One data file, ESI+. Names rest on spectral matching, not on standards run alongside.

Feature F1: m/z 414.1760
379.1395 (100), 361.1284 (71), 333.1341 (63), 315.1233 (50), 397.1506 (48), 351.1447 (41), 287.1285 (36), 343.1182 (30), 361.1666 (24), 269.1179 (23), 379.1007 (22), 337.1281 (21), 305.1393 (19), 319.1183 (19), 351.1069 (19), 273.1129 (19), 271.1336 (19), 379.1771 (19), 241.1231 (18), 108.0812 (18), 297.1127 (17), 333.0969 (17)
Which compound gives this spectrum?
C19H28NO9+; most likely C19H24O9 as [M+NH4]+. No structure assigned. (p = 0.99). Retention 4.3 min.
Annotated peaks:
- 241.1231 C16H17O2+ loss of C3H11NO7
- 269.1179 C17H17O3+ loss of C2H11NO6
- 271.1336 C17H19O3+ loss of C2H9NO6
- 273.1129 C16H17O4+ loss of C3H11NO5
- 287.1285 C17H19O4+ loss of C2H9NO5
- 297.1127 C18H17O4+ loss of CH11NO5
- 305.1393 C17H21O5+ loss of C2H7NO4
- 315.1233 C18H19O5+ loss of CH9NO4
- 319.1183 C17H19O6+ loss of C2H9NO3
- 333.1341 C18H21O6+ loss of CH7NO3
- 343.1182 C19H19O6+ loss of H9NO3
- 351.1447 C18H23O7+ loss of CH5NO2
- 361.1284 C19H21O7+ loss of 2 H2O + NH3
- 379.1395 C19H23O8+ loss of H2O + NH3
- 397.1506 C19H25O9+ loss of NH3

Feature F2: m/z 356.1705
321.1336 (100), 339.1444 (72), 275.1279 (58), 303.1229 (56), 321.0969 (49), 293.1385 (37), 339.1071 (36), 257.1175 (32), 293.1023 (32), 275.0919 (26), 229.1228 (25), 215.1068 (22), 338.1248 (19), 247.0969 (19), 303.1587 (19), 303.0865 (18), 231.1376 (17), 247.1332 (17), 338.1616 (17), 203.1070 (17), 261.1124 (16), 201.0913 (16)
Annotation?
Ion formula C17H26NO7+; adduct and structure open. (p = 1.00). Retention 4.3 min.
Annotated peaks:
- 203.1070 C13H15O2+ loss of C4H11NO5
- 215.1068 C14H15O2+ loss of C3H11NO5
- 229.1228 C15H17O2+ loss of C2H9NO5
- 247.0969 C14H15O4+ loss of C3H11NO3
- 247.1332 C15H19O3+ loss of C2H7NO4
- 257.1175 C16H17O3+ loss of CH9NO4
- 261.1124 C15H17O4+ loss of C2H9NO3
- 275.0919 C15H15O5+ loss of C2H11NO2
- 275.1279 C16H19O4+ loss of CH7NO3
- 293.1023 C15H17O6+ loss of C2H9NO
- 293.1385 C16H21O5+ loss of CH5NO2
- 303.1229 C17H19O5+ loss of 2 H2O + NH3
- 321.1336 C17H21O6+ loss of H2O + NH3
- 338.1616 C17H24NO6+ loss of H2O
- 339.1444 C17H23O7+ loss of NH3

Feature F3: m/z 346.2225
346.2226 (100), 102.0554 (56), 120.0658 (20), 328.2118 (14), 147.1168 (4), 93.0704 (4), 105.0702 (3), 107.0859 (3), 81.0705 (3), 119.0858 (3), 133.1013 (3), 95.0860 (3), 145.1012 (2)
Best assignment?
C17H32NO6+; most likely C17H31NO6 as [M+H]+. No structure assigned. (p = 0.75). Retention 4.3 min.
Annotated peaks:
- 81.0705 C6H9+
- 93.0704 C7H9+
- 95.0860 C7H11+
- 102.0554 C4H8NO2+
- 105.0702 C8H9+
- 107.0859 C8H11+
- 119.0858 C9H11+
- 120.0658 C4H10NO3+
- 147.1168 C11H15+ loss of C6H17NO6
- 346.2226 precursor

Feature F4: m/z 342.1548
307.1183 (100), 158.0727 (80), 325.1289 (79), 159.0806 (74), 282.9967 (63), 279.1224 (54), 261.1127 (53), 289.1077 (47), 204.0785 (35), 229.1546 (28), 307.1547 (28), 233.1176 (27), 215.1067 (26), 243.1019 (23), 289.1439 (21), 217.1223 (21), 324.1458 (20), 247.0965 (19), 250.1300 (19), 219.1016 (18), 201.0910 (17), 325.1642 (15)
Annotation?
Ion formula C16H24NO7+; adduct and structure open. (p = 1.00). Retention 4.3 min.
Annotated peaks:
- 158.0727 C11H10O+•
- 159.0806 C11H11O+ loss of C5H13NO6
- 201.0910 C13H13O2+ loss of C3H11NO5
- 204.0785 C12H12O3+•
- 215.1067 C14H15O2+ loss of C2H9NO5
- 217.1223 C14H17O2+ loss of C2H7NO5
- 219.1016 C13H15O3+ loss of C3H9NO4
- 233.1176 C14H17O3+ loss of C2H7NO4
- 243.1019 C15H15O3+ loss of CH9NO4
- 247.0965 C14H15O4+ loss of C2H9NO3
- 250.1300 C10H20NO6+ loss of C6H4O
- 261.1127 C15H17O4+ loss of CH7NO3
- 289.1077 C16H17O5+ loss of 2 H2O + NH3
- 307.1183 C16H19O6+ loss of H2O + NH3
- 324.1458 C16H22NO6+ loss of H2O
- 325.1289 C16H21O7+ loss of NH3

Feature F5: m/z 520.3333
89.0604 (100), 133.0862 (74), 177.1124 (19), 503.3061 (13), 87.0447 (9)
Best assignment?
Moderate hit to undecaethylene glycol, OCCOCCOCCOCCOCCOCCOCCOCCOCCOCCOCCO; C22H46O12 as [M+NH4]+. The formula is firmer than the structure. Class: Organic oxygen compounds > Organooxygen compounds. Retention 4.3 min.
Annotated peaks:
- 87.0447 C4H7O2+
- 89.0604 C4H9O2+
- 177.1124 C8H17O4+

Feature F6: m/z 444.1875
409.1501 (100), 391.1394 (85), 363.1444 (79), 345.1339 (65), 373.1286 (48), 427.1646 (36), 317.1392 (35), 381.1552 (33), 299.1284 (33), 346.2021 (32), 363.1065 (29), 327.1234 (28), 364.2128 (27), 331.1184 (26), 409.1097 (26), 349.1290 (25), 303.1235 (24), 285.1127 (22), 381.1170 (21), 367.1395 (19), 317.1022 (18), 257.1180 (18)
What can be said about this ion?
C20H30NO10+; most likely C20H26O10 as [M+NH4]+. No structure assigned. (p = 0.95). Retention 4.3 min.
Annotated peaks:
- 285.1127 C17H17O4+ loss of C3H13NO6
- 299.1284 C18H19O4+ loss of C2H11NO6
- 303.1235 C17H19O5+ loss of C3H11NO5
- 317.1022 C17H17O6+ loss of C3H13NO4
- 317.1392 C18H21O5+ loss of C2H9NO5
- 327.1234 C19H19O5+ loss of CH11NO5
- 331.1184 C18H19O6+ loss of C2H11NO4
- 345.1339 C19H21O6+ loss of CH9NO4
- 349.1290 C18H21O7+ loss of C2H9NO3
- 363.1444 C19H23O7+ loss of CH7NO3
- 367.1395 C18H23O8+ loss of C2H7NO2
- 373.1286 C20H21O7+ loss of H9NO3
- 381.1552 C19H25O8+ loss of CH5NO2
- 391.1394 C20H23O8+ loss of 2 H2O + NH3
- 409.1501 C20H25O9+ loss of H2O + NH3

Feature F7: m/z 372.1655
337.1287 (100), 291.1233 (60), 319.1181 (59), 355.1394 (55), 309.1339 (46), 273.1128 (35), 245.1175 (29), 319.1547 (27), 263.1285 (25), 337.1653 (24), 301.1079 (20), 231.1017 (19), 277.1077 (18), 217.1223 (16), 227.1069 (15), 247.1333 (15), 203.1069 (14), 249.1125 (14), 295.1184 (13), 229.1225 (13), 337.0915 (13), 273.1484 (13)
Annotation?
C17H26NO8+; most likely C17H22O8 as [M+NH4]+. No structure assigned. (p = 0.97). Retention 4.3 min.
Annotated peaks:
- 203.1069 C13H15O2+ loss of C4H11NO6
- 217.1223 C14H17O2+ loss of C3H9NO6
- 227.1069 C15H15O2+ loss of C2H11NO6
- 229.1225 C15H17O2+ loss of C2H9NO6
- 231.1017 C14H15O3+ loss of C3H11NO5
- 245.1175 C15H17O3+ loss of C2H9NO5
- 247.1333 C15H19O3+ loss of C2H7NO5
- 249.1125 C14H17O4+ loss of C3H9NO4
- 263.1285 C15H19O4+ loss of C2H7NO4
- 273.1128 C16H17O4+ loss of CH9NO4
- 277.1077 C15H17O5+ loss of C2H9NO3
- 291.1233 C16H19O5+ loss of CH7NO3
- 295.1184 C15H19O6+ loss of C2H7NO2
- 301.1079 C17H17O5+ loss of H9NO3
- 309.1339 C16H21O6+ loss of CH5NO2
- 319.1181 C17H19O6+ loss of 2 H2O + NH3
- 337.1287 C17H21O7+ loss of H2O + NH3
- 355.1394 C17H23O8+ loss of NH3

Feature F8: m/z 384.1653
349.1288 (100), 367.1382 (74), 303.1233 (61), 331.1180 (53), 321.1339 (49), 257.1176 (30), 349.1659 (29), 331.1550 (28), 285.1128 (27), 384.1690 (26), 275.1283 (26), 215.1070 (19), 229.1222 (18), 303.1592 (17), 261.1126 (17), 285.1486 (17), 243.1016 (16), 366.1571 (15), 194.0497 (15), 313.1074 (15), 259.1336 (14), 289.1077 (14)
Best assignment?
C18H26NO8+; most likely C18H22O8 as [M+NH4]+. No structure assigned. (p = 0.97). Retention 4.3 min.
Annotated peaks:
- 215.1070 C14H15O2+ loss of C4H11NO6
- 229.1222 C15H17O2+ loss of C3H9NO6
- 243.1016 C15H15O3+ loss of C3H11NO5
- 257.1176 C16H17O3+ loss of C2H9NO5
- 259.1336 C16H19O3+ loss of C2H7NO5
- 261.1126 C15H17O4+ loss of C3H9NO4
- 275.1283 C16H19O4+ loss of C2H7NO4
- 285.1128 C17H17O4+ loss of CH9NO4
- 289.1077 C16H17O5+ loss of C2H9NO3
- 303.1233 C17H19O5+ loss of CH7NO3
- 313.1074 C18H17O5+ loss of H9NO3
- 321.1339 C17H21O6+ loss of CH5NO2
- 331.1180 C18H19O6+ loss of 2 H2O + NH3
- 349.1288 C18H21O7+ loss of H2O + NH3
- 366.1571 C18H24NO7+ loss of H2O
- 384.1690 precursor

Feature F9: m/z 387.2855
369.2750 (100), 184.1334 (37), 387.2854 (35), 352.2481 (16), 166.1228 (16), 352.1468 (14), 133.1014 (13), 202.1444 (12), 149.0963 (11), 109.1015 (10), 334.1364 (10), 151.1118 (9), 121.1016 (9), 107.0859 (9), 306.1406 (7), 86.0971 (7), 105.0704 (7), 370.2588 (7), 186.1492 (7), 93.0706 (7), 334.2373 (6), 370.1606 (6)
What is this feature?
C20H39N2O5+; most likely C20H38N2O5 as [M+H]+. No structure assigned. (p = 0.84). Retention 4.3 min.
Annotated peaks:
- 86.0971 C5H12N+
- 93.0706 C7H9+
- 105.0704 C8H9+
- 107.0859 C8H11+
- 109.1015 C8H13+
- 121.1016 C9H13+
- 149.0963 C10H13O+
- 151.1118 C10H15O+
- 166.1228 C10H16NO+
- 184.1334 C10H18NO2+
- 186.1492 C10H20NO2+
- 202.1444 C10H20NO3+ loss of C10H19NO2
- 369.2750 C20H37N2O4+ loss of H2O
- 387.2854 precursor

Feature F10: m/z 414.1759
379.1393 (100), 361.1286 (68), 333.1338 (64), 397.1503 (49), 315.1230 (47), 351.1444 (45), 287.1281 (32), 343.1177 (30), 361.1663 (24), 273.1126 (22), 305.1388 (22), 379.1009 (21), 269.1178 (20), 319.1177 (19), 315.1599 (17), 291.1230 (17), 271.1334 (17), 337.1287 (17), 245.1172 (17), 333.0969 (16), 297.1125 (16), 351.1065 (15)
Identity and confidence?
C19H28NO9+; most likely C19H24O9 as [M+NH4]+. No structure assigned. (p = 0.99). Retention 4.4 min.
Annotated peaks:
- 245.1172 C15H17O3+ loss of C4H11NO6
- 269.1178 C17H17O3+ loss of C2H11NO6
- 271.1334 C17H19O3+ loss of C2H9NO6
- 273.1126 C16H17O4+ loss of C3H11NO5
- 287.1281 C17H19O4+ loss of C2H9NO5
- 291.1230 C16H19O5+ loss of C3H9NO4
- 297.1125 C18H17O4+ loss of CH11NO5
- 305.1388 C17H21O5+ loss of C2H7NO4
- 315.1230 C18H19O5+ loss of CH9NO4
- 319.1177 C17H19O6+ loss of C2H9NO3
- 333.1338 C18H21O6+ loss of CH7NO3
- 337.1287 C17H21O7+ loss of C2H7NO2
- 343.1177 C19H19O6+ loss of H9NO3
- 351.1444 C18H23O7+ loss of CH5NO2
- 361.1286 C19H21O7+ loss of 2 H2O + NH3
- 379.1393 C19H23O8+ loss of H2O + NH3
- 397.1503 C19H25O9+ loss of NH3

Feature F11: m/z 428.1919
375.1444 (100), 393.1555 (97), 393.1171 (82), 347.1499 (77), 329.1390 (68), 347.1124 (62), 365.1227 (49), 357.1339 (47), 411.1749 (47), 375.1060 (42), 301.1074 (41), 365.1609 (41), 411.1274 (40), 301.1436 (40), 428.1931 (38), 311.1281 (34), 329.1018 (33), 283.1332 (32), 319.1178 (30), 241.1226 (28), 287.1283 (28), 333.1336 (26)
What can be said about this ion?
C20H30NO9+; most likely C20H26O9 as [M+NH4]+. No structure assigned. (p = 0.98). Retention 4.4 min.
Annotated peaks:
- 283.1332 C18H19O3+ loss of C2H11NO6
- 287.1283 C17H19O4+ loss of C3H11NO5
- 301.1074 C17H17O5+ loss of C3H13NO4
- 301.1436 C18H21O4+ loss of C2H9NO5
- 311.1281 C19H19O4+ loss of CH11NO5
- 319.1178 C17H19O6+ loss of C3H11NO3
- 329.1390 C19H21O5+ loss of CH9NO4
- 333.1336 C18H21O6+ loss of C2H9NO3
- 347.1499 C19H23O6+ loss of CH7NO3
- 357.1339 C20H21O6+ loss of H9NO3
- 365.1609 C19H25O7+ loss of CH5NO2
- 375.1444 C20H23O7+ loss of 2 H2O + NH3
- 393.1555 C20H25O8+ loss of H2O + NH3
- 428.1931 precursor

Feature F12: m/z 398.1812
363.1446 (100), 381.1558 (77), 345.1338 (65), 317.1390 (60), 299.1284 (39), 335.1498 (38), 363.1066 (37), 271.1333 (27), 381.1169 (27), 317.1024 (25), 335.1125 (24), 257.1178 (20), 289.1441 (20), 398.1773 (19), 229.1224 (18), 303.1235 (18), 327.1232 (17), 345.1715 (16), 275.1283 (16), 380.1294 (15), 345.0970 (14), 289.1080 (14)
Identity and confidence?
C19H28NO8+; most likely C19H24O8 as [M+NH4]+. No structure assigned. (p = 0.99). Retention 4.4 min.
Annotated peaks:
- 229.1224 C15H17O2+ loss of C4H11NO6
- 257.1178 C16H17O3+ loss of C3H11NO5
- 271.1333 C17H19O3+ loss of C2H9NO5
- 275.1283 C16H19O4+ loss of C3H9NO4
- 289.1080 C16H17O5+ loss of C3H11NO3
- 289.1441 C17H21O4+ loss of C2H7NO4
- 299.1284 C18H19O4+ loss of CH9NO4
- 303.1235 C17H19O5+ loss of C2H9NO3
- 317.1024 C17H17O6+ loss of C2H11NO2
- 317.1390 C18H21O5+ loss of CH7NO3
- 327.1232 C19H19O5+ loss of H9NO3
- 335.1498 C18H23O6+ loss of CH5NO2
- 345.1338 C19H21O6+ loss of 2 H2O + NH3
- 363.1446 C19H23O7+ loss of H2O + NH3
- 381.1558 C19H25O8+ loss of NH3

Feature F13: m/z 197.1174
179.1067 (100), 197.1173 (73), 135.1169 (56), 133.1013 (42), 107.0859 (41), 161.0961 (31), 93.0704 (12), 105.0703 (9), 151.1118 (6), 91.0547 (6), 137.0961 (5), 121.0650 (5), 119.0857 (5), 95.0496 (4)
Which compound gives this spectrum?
Putatively Loliolide (C11H16O3, [M+H]+): CC1(C)CC(O)CC2(C)OC(=O)C=C12. Class: Organoheterocyclic compounds > Benzofurans. Retention 4.4 min.
Annotated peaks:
- 91.0547 C7H7+ loss of C4H10O3
- 93.0704 C7H9+ loss of C4H8O3
- 95.0496 C6H7O+ loss of C5H10O2
- 105.0703 C8H9+ loss of C3H8O3
- 107.0859 C8H11+ loss of C3H6O3
- 119.0857 C9H11+ loss of C2H6O3
- 121.0650 C8H9O+ loss of C3H8O2
- 135.1169 C10H15+ loss of CH2O3
- 137.0961 C9H13O+ loss of C2H4O2
- 151.1118 C10H15O+ loss of CH2O2
- 161.0961 C11H13O+ loss of 2 H2O
- 179.1067 C11H15O2+ loss of H2O
- 197.1173 precursor

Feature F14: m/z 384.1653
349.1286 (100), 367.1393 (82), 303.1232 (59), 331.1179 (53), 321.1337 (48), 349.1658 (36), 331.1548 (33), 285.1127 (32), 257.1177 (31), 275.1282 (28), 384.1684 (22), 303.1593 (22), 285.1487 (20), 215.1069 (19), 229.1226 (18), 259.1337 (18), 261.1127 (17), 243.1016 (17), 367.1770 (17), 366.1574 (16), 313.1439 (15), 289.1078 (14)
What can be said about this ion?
Ion formula C18H26NO8+; adduct and structure open. (p = 1.00). Retention 4.4 min.
Annotated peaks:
- 215.1069 C14H15O2+ loss of C4H11NO6
- 229.1226 C15H17O2+ loss of C3H9NO6
- 243.1016 C15H15O3+ loss of C3H11NO5
- 257.1177 C16H17O3+ loss of C2H9NO5
- 259.1337 C16H19O3+ loss of C2H7NO5
- 261.1127 C15H17O4+ loss of C3H9NO4
- 275.1282 C16H19O4+ loss of C2H7NO4
- 285.1127 C17H17O4+ loss of CH9NO4
- 289.1078 C16H17O5+ loss of C2H9NO3
- 303.1232 C17H19O5+ loss of CH7NO3
- 321.1337 C17H21O6+ loss of CH5NO2
- 331.1179 C18H19O6+ loss of 2 H2O + NH3
- 349.1286 C18H21O7+ loss of H2O + NH3
- 367.1393 C18H23O8+ loss of NH3
- 384.1684 precursor

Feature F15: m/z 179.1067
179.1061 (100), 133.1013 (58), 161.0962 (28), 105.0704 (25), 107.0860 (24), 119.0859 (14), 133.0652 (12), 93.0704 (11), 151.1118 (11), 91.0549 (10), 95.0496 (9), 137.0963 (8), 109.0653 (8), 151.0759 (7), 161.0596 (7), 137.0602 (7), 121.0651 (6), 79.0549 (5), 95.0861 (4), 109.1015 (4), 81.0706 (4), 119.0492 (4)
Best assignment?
Ion formula C11H15O2+; adduct and structure open. (p = 1.00). Retention 4.5 min.
Annotated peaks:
- 79.0549 C6H7+ loss of C5H8O2
- 81.0706 C6H9+ loss of C5H6O2
- 91.0549 C7H7+ loss of C4H8O2
- 93.0704 C7H9+ loss of C4H6O2
- 95.0496 C6H7O+ loss of C5H8O
- 95.0861 C7H11+ loss of C4H4O2
- 105.0704 C8H9+ loss of C3H6O2
- 107.0860 C8H11+ loss of C3H4O2
- 109.0653 C7H9O+ loss of C4H6O
- 109.1015 C8H13+ loss of C3H2O2
- 119.0492 C8H7O+ loss of C3H8O
- 119.0859 C9H11+ loss of C2H4O2
- 121.0651 C8H9O+ loss of C3H6O
- 133.0652 C9H9O+ loss of C2H6O
- 137.0602 C8H9O2+ loss of C3H6
- 137.0963 C9H13O+ loss of C2H2O
- 151.0759 C9H11O2+ loss of C2H4
- 151.1118 C10H15O+ loss of CO
- 161.0962 C11H13O+ loss of H2O
- 179.1061 precursor

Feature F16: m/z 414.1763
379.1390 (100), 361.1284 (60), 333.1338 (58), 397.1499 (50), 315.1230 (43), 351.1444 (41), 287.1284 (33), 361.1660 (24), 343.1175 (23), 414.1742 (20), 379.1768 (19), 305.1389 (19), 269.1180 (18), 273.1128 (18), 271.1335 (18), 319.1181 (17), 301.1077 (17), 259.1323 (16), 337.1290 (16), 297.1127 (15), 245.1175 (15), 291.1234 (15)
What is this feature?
Ion formula C19H28NO9+; adduct and structure open. (p = 1.00). Retention 4.5 min.
Annotated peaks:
- 245.1175 C15H17O3+ loss of C4H11NO6
- 269.1180 C17H17O3+ loss of C2H11NO6
- 271.1335 C17H19O3+ loss of C2H9NO6
- 273.1128 C16H17O4+ loss of C3H11NO5
- 287.1284 C17H19O4+ loss of C2H9NO5
- 291.1234 C16H19O5+ loss of C3H9NO4
- 297.1127 C18H17O4+ loss of CH11NO5
- 301.1077 C17H17O5+ loss of C2H11NO4
- 305.1389 C17H21O5+ loss of C2H7NO4
- 315.1230 C18H19O5+ loss of CH9NO4
- 319.1181 C17H19O6+ loss of C2H9NO3
- 333.1338 C18H21O6+ loss of CH7NO3
- 337.1290 C17H21O7+ loss of C2H7NO2
- 351.1444 C18H23O7+ loss of CH5NO2
- 361.1284 C19H21O7+ loss of 2 H2O + NH3
- 379.1390 C19H23O8+ loss of H2O + NH3
- 397.1499 C19H25O9+ loss of NH3
- 414.1742 precursor

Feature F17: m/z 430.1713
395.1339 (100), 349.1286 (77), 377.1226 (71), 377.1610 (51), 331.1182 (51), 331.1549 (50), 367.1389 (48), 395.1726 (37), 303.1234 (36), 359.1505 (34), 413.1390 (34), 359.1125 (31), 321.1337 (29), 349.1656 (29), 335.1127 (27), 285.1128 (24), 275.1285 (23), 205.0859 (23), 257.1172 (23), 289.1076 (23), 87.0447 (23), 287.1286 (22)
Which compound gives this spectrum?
C19H28NO10+; most likely C19H24O10 as [M+NH4]+. No structure assigned. (p = 0.98). Retention 4.5 min.
Annotated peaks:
- 87.0447 C4H7O2+
- 205.0859 C12H13O3+
- 275.1285 C16H19O4+ loss of C3H9NO6
- 285.1128 C17H17O4+ loss of C2H11NO6
- 287.1286 C17H19O4+ loss of C2H9NO6
- 289.1076 C16H17O5+ loss of C3H11NO5
- 303.1234 C17H19O5+ loss of C2H9NO5
- 321.1337 C17H21O6+ loss of C2H7NO4
- 331.1182 C18H19O6+ loss of CH9NO4
- 335.1127 C17H19O7+ loss of C2H9NO3
- 349.1286 C18H21O7+ loss of CH7NO3
- 367.1389 C18H23O8+ loss of CH5NO2
- 395.1339 C19H23O9+ loss of H2O + NH3

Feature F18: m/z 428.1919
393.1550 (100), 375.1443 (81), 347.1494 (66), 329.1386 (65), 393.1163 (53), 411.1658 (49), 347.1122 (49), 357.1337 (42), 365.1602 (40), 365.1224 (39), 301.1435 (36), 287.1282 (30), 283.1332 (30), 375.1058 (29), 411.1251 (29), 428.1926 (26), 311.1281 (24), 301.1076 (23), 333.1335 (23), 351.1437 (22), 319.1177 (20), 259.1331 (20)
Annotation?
C20H30NO9+; most likely C20H26O9 as [M+NH4]+. No structure assigned. (p = 0.98). Retention 4.5 min.
Annotated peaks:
- 259.1331 C16H19O3+ loss of C4H11NO6
- 283.1332 C18H19O3+ loss of C2H11NO6
- 287.1282 C17H19O4+ loss of C3H11NO5
- 301.1076 C17H17O5+ loss of C3H13NO4
- 301.1435 C18H21O4+ loss of C2H9NO5
- 311.1281 C19H19O4+ loss of CH11NO5
- 319.1177 C17H19O6+ loss of C3H11NO3
- 329.1386 C19H21O5+ loss of CH9NO4
- 333.1335 C18H21O6+ loss of C2H9NO3
- 347.1494 C19H23O6+ loss of CH7NO3
- 357.1337 C20H21O6+ loss of H9NO3
- 365.1602 C19H25O7+ loss of CH5NO2
- 375.1443 C20H23O7+ loss of 2 H2O + NH3
- 393.1550 C20H25O8+ loss of H2O + NH3
- 411.1658 C20H27O9+ loss of NH3
- 428.1926 precursor

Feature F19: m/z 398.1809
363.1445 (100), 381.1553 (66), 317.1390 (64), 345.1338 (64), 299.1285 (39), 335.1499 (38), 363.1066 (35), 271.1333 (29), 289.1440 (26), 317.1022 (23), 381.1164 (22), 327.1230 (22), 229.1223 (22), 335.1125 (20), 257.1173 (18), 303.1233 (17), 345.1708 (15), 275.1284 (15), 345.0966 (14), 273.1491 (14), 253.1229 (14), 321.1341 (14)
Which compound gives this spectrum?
C19H28NO8+; most likely C19H24O8 as [M+NH4]+. No structure assigned. (p = 0.98). Retention 4.5 min.
Annotated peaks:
- 229.1223 C15H17O2+ loss of C4H11NO6
- 253.1229 C17H17O2+ loss of C2H11NO6
- 257.1173 C16H17O3+ loss of C3H11NO5
- 271.1333 C17H19O3+ loss of C2H9NO5
- 273.1491 C17H21O3+ loss of C2H7NO5
- 275.1284 C16H19O4+ loss of C3H9NO4
- 289.1440 C17H21O4+ loss of C2H7NO4
- 299.1285 C18H19O4+ loss of CH9NO4
- 303.1233 C17H19O5+ loss of C2H9NO3
- 317.1022 C17H17O6+ loss of C2H11NO2
- 317.1390 C18H21O5+ loss of CH7NO3
- 321.1341 C17H21O6+ loss of C2H7NO2
- 327.1230 C19H19O5+ loss of H9NO3
- 335.1499 C18H23O6+ loss of CH5NO2
- 345.1338 C19H21O6+ loss of 2 H2O + NH3
- 363.1445 C19H23O7+ loss of H2O + NH3
- 381.1553 C19H25O8+ loss of NH3

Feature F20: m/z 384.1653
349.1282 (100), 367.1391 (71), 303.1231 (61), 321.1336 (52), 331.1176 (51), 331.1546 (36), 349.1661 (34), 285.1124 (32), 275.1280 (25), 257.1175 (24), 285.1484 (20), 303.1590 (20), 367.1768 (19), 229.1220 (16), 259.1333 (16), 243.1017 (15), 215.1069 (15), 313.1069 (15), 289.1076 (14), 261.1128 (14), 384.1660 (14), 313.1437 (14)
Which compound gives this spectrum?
C18H26NO8+; most likely C18H22O8 as [M+NH4]+. No structure assigned. (p = 0.97). Retention 4.5 min.
Annotated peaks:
- 215.1069 C14H15O2+ loss of C4H11NO6
- 243.1017 C15H15O3+ loss of C3H11NO5
- 257.1175 C16H17O3+ loss of C2H9NO5
- 259.1333 C16H19O3+ loss of C2H7NO5
- 261.1128 C15H17O4+ loss of C3H9NO4
- 275.1280 C16H19O4+ loss of C2H7NO4
- 285.1124 C17H17O4+ loss of CH9NO4
- 289.1076 C16H17O5+ loss of C2H9NO3
- 303.1231 C17H19O5+ loss of CH7NO3
- 321.1336 C17H21O6+ loss of CH5NO2
- 349.1282 C18H21O7+ loss of H2O + NH3
- 367.1391 C18H23O8+ loss of NH3
- 384.1660 precursor

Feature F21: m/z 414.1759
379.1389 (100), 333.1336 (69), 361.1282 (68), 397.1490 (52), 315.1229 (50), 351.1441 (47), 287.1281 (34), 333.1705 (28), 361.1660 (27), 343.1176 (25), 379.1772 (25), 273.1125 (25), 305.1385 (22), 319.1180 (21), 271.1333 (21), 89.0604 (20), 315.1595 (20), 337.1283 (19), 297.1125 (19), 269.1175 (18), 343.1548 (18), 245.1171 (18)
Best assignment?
C19H28NO9+; most likely C19H24O9 as [M+NH4]+. No structure assigned. (p = 0.99). Retention 4.6 min.
Annotated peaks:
- 89.0604 C4H9O2+
- 245.1171 C15H17O3+ loss of C4H11NO6
- 269.1175 C17H17O3+ loss of C2H11NO6
- 271.1333 C17H19O3+ loss of C2H9NO6
- 273.1125 C16H17O4+ loss of C3H11NO5
- 287.1281 C17H19O4+ loss of C2H9NO5
- 297.1125 C18H17O4+ loss of CH11NO5
- 305.1385 C17H21O5+ loss of C2H7NO4
- 315.1229 C18H19O5+ loss of CH9NO4
- 319.1180 C17H19O6+ loss of C2H9NO3
- 333.1336 C18H21O6+ loss of CH7NO3
- 337.1283 C17H21O7+ loss of C2H7NO2
- 351.1441 C18H23O7+ loss of CH5NO2
- 379.1389 C19H23O8+ loss of H2O + NH3

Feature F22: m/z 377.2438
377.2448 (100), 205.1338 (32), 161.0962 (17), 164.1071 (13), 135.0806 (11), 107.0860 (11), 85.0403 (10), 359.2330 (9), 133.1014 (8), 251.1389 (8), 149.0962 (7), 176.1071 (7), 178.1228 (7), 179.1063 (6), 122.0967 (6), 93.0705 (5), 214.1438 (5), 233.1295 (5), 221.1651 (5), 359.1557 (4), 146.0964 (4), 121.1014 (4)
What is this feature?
Ion formula probably C21H33N2O4+. (p = 0.79). Retention 4.6 min.
Annotated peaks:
- 85.0403 C3H5N2O+
- 93.0705 C7H9+
- 107.0860 C8H11+
- 121.1014 C9H13+
- 122.0967 C8H12N+
- 135.0806 C9H11O+
- 146.0964 C10H12N+
- 149.0962 C10H13O+
- 161.0962 C11H13O+
- 164.1071 C10H14NO+
- 176.1071 C11H14NO+
- 178.1228 C11H16NO+ loss of C10H17NO3
- 179.1063 C11H15O2+ loss of C10H18N2O2
- 205.1338 C12H17N2O+ loss of C9H16O3
- 214.1438 C11H20NO3+ loss of C10H13NO
- 221.1651 C13H21N2O+ loss of C8H12O3
- 233.1295 C13H17N2O2+ loss of C8H16O2
- 251.1389 C13H19N2O3+ loss of C8H14O
- 359.2330 C21H31N2O3+ loss of H2O
- 377.2448 precursor

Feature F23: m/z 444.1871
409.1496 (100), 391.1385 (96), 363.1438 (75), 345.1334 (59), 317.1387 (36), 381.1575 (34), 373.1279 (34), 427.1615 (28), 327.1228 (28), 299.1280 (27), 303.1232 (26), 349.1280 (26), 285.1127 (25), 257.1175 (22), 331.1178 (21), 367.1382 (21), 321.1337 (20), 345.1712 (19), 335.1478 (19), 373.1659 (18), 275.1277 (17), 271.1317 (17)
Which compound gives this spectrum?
C20H30NO10+; most likely C20H26O10 as [M+NH4]+. No structure assigned. (p = 0.98). Retention 4.6 min.
Annotated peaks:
- 285.1127 C17H17O4+ loss of C3H13NO6
- 299.1280 C18H19O4+ loss of C2H11NO6
- 303.1232 C17H19O5+ loss of C3H11NO5
- 317.1387 C18H21O5+ loss of C2H9NO5
- 321.1337 C17H21O6+ loss of C3H9NO4
- 327.1228 C19H19O5+ loss of CH11NO5
- 331.1178 C18H19O6+ loss of C2H11NO4
- 345.1334 C19H21O6+ loss of CH9NO4
- 409.1496 C20H25O9+ loss of H2O + NH3
- 427.1615 C20H27O10+ loss of NH3

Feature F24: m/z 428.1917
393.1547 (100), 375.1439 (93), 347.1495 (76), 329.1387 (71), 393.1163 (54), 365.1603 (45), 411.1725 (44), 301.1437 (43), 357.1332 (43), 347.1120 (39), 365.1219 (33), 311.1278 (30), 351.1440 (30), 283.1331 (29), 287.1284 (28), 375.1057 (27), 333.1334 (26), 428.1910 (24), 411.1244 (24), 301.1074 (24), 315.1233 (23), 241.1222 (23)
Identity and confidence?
C20H30NO9+; most likely C20H26O9 as [M+NH4]+. No structure assigned. (p = 0.99). Retention 4.6 min.
Annotated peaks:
- 283.1331 C18H19O3+ loss of C2H11NO6
- 287.1284 C17H19O4+ loss of C3H11NO5
- 301.1074 C17H17O5+ loss of C3H13NO4
- 301.1437 C18H21O4+ loss of C2H9NO5
- 315.1233 C18H19O5+ loss of C2H11NO4
- 329.1387 C19H21O5+ loss of CH9NO4
- 333.1334 C18H21O6+ loss of C2H9NO3
- 347.1495 C19H23O6+ loss of CH7NO3
- 351.1440 C18H23O7+ loss of C2H7NO2
- 365.1603 C19H25O7+ loss of CH5NO2
- 375.1439 C20H23O7+ loss of 2 H2O + NH3
- 393.1547 C20H25O8+ loss of H2O + NH3
- 428.1910 precursor

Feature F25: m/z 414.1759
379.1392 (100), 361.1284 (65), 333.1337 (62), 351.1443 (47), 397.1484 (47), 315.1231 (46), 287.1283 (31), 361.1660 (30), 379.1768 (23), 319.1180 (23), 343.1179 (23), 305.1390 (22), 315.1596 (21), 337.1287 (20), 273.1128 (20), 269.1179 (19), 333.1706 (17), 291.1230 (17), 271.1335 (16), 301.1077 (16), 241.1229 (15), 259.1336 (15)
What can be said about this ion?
C19H28NO9+; most likely C19H24O9 as [M+NH4]+. No structure assigned. (p = 0.97). Retention 4.7 min.
Annotated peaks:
- 241.1229 C16H17O2+ loss of C3H11NO7
- 259.1336 C16H19O3+ loss of C3H9NO6
- 269.1179 C17H17O3+ loss of C2H11NO6
- 271.1335 C17H19O3+ loss of C2H9NO6
- 273.1128 C16H17O4+ loss of C3H11NO5
- 287.1283 C17H19O4+ loss of C2H9NO5
- 291.1230 C16H19O5+ loss of C3H9NO4
- 301.1077 C17H17O5+ loss of C2H11NO4
- 305.1390 C17H21O5+ loss of C2H7NO4
- 315.1231 C18H19O5+ loss of CH9NO4
- 319.1180 C17H19O6+ loss of C2H9NO3
- 333.1337 C18H21O6+ loss of CH7NO3
- 337.1287 C17H21O7+ loss of C2H7NO2
- 343.1179 C19H19O6+ loss of H9NO3
- 351.1443 C18H23O7+ loss of CH5NO2
- 361.1284 C19H21O7+ loss of 2 H2O + NH3
- 379.1392 C19H23O8+ loss of H2O + NH3

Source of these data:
Source given for the study: environmental samples
MS platform: Q Exactive
Preparation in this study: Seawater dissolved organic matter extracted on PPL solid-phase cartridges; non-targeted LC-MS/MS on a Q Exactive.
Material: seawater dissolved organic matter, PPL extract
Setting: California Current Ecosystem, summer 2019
Extract: PPL solid-phase extraction
Project: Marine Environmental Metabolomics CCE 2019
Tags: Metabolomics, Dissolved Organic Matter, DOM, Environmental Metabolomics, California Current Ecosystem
